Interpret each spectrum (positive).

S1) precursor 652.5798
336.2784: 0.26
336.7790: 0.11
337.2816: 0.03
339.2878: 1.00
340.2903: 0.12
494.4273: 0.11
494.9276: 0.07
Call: C40H78NO5+; most likely C40H74O5 as [M+NH4]+. No structure assigned. Confidence 0.92. Retention time: 8.5 min.
Assigned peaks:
- m/z 339.2878 C21H39O3+

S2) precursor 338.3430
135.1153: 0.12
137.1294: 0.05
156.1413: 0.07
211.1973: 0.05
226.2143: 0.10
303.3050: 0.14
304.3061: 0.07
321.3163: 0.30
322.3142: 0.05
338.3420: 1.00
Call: Ion formula C22H44NO+; adduct and structure open. Confidence 0.92. Retention time: 10.5 min.
Assigned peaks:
- m/z 135.1153 C10H15+
- m/z 226.2143 C14H28NO+
- m/z 303.3050 C22H39+
- m/z 321.3163 C22H41O+
- m/z 338.3420 C22H44NO+ precursor

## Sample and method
Sample origin: Cyanobacteria
Acquired on: maXis
Preparation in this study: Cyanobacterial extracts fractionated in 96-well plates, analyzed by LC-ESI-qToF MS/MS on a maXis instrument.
Sample metadata: method: LC-ESI-qToF MS/MS, maXis
Study: Cyanobacteria
